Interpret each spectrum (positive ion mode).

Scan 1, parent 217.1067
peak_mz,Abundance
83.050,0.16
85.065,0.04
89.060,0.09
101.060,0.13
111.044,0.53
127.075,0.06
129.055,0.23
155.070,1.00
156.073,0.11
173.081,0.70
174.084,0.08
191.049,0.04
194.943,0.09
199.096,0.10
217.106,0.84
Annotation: Ion formula C10H17O5+; adduct and structure open. Retention time: 0.8 min.
Assigned peaks: m/z 83.050 C5H7O+; m/z 85.065 C5H9O+; m/z 89.060 C4H9O2+; m/z 101.060 C5H9O2+; m/z 111.044 C6H7O2+; m/z 127.075 C7H11O2+ loss of C3H6O3; m/z 129.055 C6H9O3+ loss of C4H8O2; m/z 199.096 C10H15O4+ loss of H2O

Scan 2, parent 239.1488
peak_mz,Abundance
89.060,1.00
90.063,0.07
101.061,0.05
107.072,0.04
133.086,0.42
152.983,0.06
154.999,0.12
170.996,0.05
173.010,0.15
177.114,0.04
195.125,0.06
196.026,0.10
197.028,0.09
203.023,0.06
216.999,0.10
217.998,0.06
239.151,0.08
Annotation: C10H23O6+; most likely C10H22O6 as [M+H]+. No structure assigned. Retention time: 0.9 min.
Possible structures for C10H22O6 [M+H]+ (probability): 43% pentaethylene glycol, OCCOCCOCCOCCOCCO; 57% something else
Assigned peaks: m/z 89.060 C4H9O2+; m/z 101.061 C5H9O2+; m/z 107.072 C4H11O3+; m/z 177.114 C8H17O4+ loss of C2H6O2; m/z 239.151 C10H23O6+ (precursor)

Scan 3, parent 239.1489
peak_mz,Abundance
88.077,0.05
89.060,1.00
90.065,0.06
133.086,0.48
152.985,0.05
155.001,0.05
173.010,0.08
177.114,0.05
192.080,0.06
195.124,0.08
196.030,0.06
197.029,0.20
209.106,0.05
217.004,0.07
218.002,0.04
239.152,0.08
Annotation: C10H23O6+; most likely C10H22O6 as [M+H]+. No structure assigned. Retention time: 0.7 min.
Possible structures for C10H22O6 [M+H]+ (probability): 43% pentaethylene glycol, OCCOCCOCCOCCOCCO; 57% something else
Assigned peaks: m/z 89.060 C4H9O2+; m/z 177.114 C8H17O4+ loss of C2H6O2; m/z 195.124 C8H19O5+ loss of C2H4O; m/z 239.152 C10H23O6+ (precursor)

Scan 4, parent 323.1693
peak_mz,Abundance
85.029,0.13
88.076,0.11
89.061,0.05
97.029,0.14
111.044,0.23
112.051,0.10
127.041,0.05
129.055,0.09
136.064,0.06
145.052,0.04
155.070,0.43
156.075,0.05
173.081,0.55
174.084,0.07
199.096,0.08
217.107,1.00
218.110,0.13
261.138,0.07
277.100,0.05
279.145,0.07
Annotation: Ion formula C14H27O8+; adduct and structure open. Retention time: 0.8 min.
Assigned peaks: m/z 85.029 C4H5O2+; m/z 89.061 C4H9O2+; m/z 97.029 C5H5O2+; m/z 111.044 C6H7O2+; m/z 127.041 C6H7O3+; m/z 129.055 C6H9O3+; m/z 279.145 C12H23O7+ loss of C2H4O

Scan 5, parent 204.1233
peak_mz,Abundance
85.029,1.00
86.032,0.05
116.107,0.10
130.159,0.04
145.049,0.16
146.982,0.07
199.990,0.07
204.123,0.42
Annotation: Ion formula C9H18NO4+; adduct and structure open. Retention time: 0.3 min.
Possible structures for C9H18NO4 [M+H]+ (probability): 30% Acetylcarnitine, CC(=O)OC(CC(=O)O)C[N+](C)(C)C; 70% something else
Assigned peaks: m/z 85.029 C4H5O2+; m/z 116.107 C6H14NO+ loss of C3H4O3; m/z 145.049 C6H9O4+ loss of C3H9N; m/z 204.123 C9H18NO4+ (precursor)

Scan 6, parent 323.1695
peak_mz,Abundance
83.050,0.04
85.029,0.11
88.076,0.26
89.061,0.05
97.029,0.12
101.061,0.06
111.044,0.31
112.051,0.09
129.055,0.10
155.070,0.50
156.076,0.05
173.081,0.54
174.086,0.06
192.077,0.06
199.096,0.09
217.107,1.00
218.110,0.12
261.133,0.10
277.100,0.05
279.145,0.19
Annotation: Ion formula C14H27O8+; adduct and structure open. Retention time: 0.9 min.
Assigned peaks: m/z 83.050 C5H7O+; m/z 85.029 C4H5O2+; m/z 89.061 C4H9O2+; m/z 97.029 C5H5O2+; m/z 101.061 C5H9O2+; m/z 111.044 C6H7O2+; m/z 129.055 C6H9O3+; m/z 261.133 C12H21O6+ loss of C2H6O2; m/z 279.145 C12H23O7+ loss of C2H4O

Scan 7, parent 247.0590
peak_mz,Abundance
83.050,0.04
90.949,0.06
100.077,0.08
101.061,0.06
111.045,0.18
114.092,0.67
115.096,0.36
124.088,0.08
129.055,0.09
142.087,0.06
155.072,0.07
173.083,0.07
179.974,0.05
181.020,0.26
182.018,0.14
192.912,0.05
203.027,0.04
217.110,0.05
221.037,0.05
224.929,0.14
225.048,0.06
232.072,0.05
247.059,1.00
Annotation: Ion formula C9H12KN4O2+; adduct and structure open. Another ion of the same compound would help confirm this. Retention time: 0.9 min.
Assigned peaks: m/z 83.050 C5H7O+; m/z 100.077 C5H10NO+; m/z 101.061 C5H9O2+; m/z 111.045 C6H7O2+; m/z 114.092 C6H12NO+; m/z 124.088 C6H10N3+; m/z 142.087 C7H12NO2+; m/z 247.059 C9H12KN4O2+ (precursor)

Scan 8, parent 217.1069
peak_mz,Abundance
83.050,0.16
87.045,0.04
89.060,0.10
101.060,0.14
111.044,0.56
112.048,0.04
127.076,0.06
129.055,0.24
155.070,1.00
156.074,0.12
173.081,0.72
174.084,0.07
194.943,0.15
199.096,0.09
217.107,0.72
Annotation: Ion formula C10H17O5+; adduct and structure open. Retention time: 0.2 min.
Assigned peaks: m/z 83.050 C5H7O+; m/z 87.045 C4H7O2+; m/z 89.060 C4H9O2+; m/z 101.060 C5H9O2+; m/z 111.044 C6H7O2+; m/z 127.076 C7H11O2+ loss of C3H6O3; m/z 129.055 C6H9O3+ loss of C4H8O2; m/z 199.096 C10H15O4+ loss of H2O

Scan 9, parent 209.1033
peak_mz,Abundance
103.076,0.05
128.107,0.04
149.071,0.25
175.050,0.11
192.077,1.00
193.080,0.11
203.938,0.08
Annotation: Ion formula C9H13N4O2+; adduct and structure open. Retention time: 0.9 min.
Possible structures (probability): 19% [3-(carbamoylamino)-4-methylphenyl]urea, Cc1ccc(NC(N)=O)cc1NC(N)=O as [M+H]+; 6% [3-(carbamoylamino)-2-methylphenyl]urea, Cc1c(NC(N)=O)cccc1NC(N)=O as [M+H]+; 5% (3-isocyanato-4-methylphenyl)urea, Cc1ccc(NC(N)=O)cc1N=C=O as [M+NH4]+; 70% something else
Assigned peaks: m/z 103.076 C5H11O2+; m/z 149.071 C8H9N2O+ loss of CH4N2O; m/z 192.077 C9H10N3O2+ loss of NH3

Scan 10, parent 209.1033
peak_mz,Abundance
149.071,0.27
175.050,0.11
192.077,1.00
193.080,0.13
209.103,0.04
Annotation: Ion formula C9H13N4O2+; adduct and structure open. Retention time: 0.7 min.
Possible structures (probability): 19% [3-(carbamoylamino)-4-methylphenyl]urea, Cc1ccc(NC(N)=O)cc1NC(N)=O as [M+H]+; 6% [3-(carbamoylamino)-2-methylphenyl]urea, Cc1c(NC(N)=O)cccc1NC(N)=O as [M+H]+; 5% (3-isocyanato-4-methylphenyl)urea, Cc1ccc(NC(N)=O)cc1N=C=O as [M+NH4]+; 70% something else
Assigned peaks: m/z 149.071 C8H9N2O+ loss of CH4N2O; m/z 192.077 C9H10N3O2+ loss of NH3; m/z 209.103 C9H13N4O2+ (precursor)

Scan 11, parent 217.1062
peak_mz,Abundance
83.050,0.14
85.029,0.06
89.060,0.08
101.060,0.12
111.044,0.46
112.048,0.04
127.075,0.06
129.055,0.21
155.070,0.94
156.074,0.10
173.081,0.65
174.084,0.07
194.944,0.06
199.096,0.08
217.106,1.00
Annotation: Ion formula C10H17O5+; adduct and structure open. May be an in-source fragment. Retention time: 0.7 min.
Assigned peaks: m/z 83.050 C5H7O+; m/z 85.029 C4H5O2+; m/z 89.060 C4H9O2+; m/z 101.060 C5H9O2+; m/z 111.044 C6H7O2+; m/z 127.075 C7H11O2+ loss of C3H6O3; m/z 129.055 C6H9O3+ loss of C4H8O2; m/z 199.096 C10H15O4+ loss of H2O

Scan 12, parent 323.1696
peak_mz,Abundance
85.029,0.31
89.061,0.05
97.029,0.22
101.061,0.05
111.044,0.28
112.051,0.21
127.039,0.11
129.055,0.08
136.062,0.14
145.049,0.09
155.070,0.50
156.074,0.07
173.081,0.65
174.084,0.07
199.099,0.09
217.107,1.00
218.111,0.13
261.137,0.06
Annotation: Ion formula C14H27O8+; adduct and structure open. Likely class: Fatty Acyls. Retention time: 0.7 min.
Assigned peaks: m/z 85.029 C4H5O2+; m/z 89.061 C4H9O2+; m/z 97.029 C5H5O2+; m/z 101.061 C5H9O2+; m/z 111.044 C6H7O2+; m/z 127.039 C6H7O3+; m/z 129.055 C6H9O3+; m/z 145.049 C6H9O4+

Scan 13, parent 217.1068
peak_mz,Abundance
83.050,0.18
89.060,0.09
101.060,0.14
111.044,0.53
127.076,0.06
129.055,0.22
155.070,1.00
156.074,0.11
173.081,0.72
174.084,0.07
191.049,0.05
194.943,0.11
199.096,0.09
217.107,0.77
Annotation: Ion formula C10H17O5+; adduct and structure open. Retention time: 0.9 min.
Assigned peaks: m/z 83.050 C5H7O+; m/z 89.060 C4H9O2+; m/z 101.060 C5H9O2+; m/z 111.044 C6H7O2+; m/z 127.076 C7H11O2+ loss of C3H6O3; m/z 129.055 C6H9O3+ loss of C4H8O2; m/z 199.096 C10H15O4+ loss of H2O

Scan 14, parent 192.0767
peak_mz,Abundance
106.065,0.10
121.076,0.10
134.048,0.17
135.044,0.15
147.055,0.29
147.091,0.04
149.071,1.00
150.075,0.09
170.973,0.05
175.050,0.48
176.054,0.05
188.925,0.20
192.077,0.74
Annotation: Ion formula C9H10N3O2+; adduct and structure open. Retention time: 0.7 min.
Assigned peaks: m/z 106.065 C7H8N+ loss of C2H2N2O2; m/z 121.076 C7H9N2+ loss of C2HNO2; m/z 135.044 C8H7O2+ loss of CH3N3; m/z 147.055 C8H7N2O+ loss of CH3NO; m/z 149.071 C8H9N2O+ loss of HNCO; m/z 175.050 C9H7N2O2+ loss of NH3; m/z 192.077 C9H10N3O2+ (precursor)

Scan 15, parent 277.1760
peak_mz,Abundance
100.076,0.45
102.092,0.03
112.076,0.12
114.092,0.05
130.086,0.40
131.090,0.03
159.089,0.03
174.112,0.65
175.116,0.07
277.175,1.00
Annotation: C12H25N2O5+; most likely C12H24N2O5 as [M+H]+. No structure assigned. Likely class: Oxazinanes. Retention time: 0.4 min.
Possible structures for C12H24N2O5 [M+H]+ (probability): 15% [O-][N+]1(CCOCC[N+]2([O-])CCOCC2)CCOCC1 (in silico); 4% 4-[2-(2-morpholin-4-yloxyethoxy)ethoxy]morpholine, C(CON1CCOCC1)OCCON1CCOCC1; 81% something else
Assigned peaks: m/z 100.076 C5H10NO+; m/z 102.092 C5H12NO+; m/z 112.076 C6H10NO+; m/z 114.092 C6H12NO+; m/z 130.086 C6H12NO2+; m/z 174.112 C8H16NO3+; m/z 277.175 C12H25N2O5+ (precursor)

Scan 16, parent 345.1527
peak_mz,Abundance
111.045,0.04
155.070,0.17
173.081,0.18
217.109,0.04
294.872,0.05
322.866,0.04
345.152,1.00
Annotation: Ion formula C14H26NaO8+; adduct and structure open. Another ion of the same compound would help confirm this. Retention time: 0.2 min.
Assigned peaks: m/z 111.045 C6H7O2+; m/z 345.152 C14H26NaO8+ (precursor)

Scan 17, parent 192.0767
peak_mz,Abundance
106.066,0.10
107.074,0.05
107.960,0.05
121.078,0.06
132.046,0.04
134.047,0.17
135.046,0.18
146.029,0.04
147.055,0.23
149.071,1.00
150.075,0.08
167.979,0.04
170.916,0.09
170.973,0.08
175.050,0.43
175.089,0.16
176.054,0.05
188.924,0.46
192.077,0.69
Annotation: C9H10N3O2+; most likely C9H9N3O2 as [M+H]+. No structure assigned. Retention time: 0.6 min.
Assigned peaks: m/z 106.066 C7H8N+ loss of C2H2N2O2; m/z 121.078 C7H9N2+ loss of C2HNO2; m/z 132.046 C8H6NO+ loss of CH4N2O; m/z 135.046 C8H7O2+ loss of CH3N3; m/z 147.055 C8H7N2O+ loss of CH3NO; m/z 149.071 C8H9N2O+ loss of HNCO; m/z 175.050 C9H7N2O2+ loss of NH3; m/z 192.077 C9H10N3O2+ (precursor)

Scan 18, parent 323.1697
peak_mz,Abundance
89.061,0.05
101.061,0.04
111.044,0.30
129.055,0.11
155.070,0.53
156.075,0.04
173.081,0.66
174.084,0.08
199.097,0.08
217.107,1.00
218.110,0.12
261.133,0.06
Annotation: Ion formula C14H27O8+; adduct and structure open. Retention time: 0.3 min.
Assigned peaks: m/z 89.061 C4H9O2+; m/z 101.061 C5H9O2+; m/z 111.044 C6H7O2+; m/z 129.055 C6H9O3+; m/z 261.133 C12H21O6+ loss of C2H6O2

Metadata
Organism or sample type: Homo sapiens
Mass spectrometer: Q Exactive
Preparation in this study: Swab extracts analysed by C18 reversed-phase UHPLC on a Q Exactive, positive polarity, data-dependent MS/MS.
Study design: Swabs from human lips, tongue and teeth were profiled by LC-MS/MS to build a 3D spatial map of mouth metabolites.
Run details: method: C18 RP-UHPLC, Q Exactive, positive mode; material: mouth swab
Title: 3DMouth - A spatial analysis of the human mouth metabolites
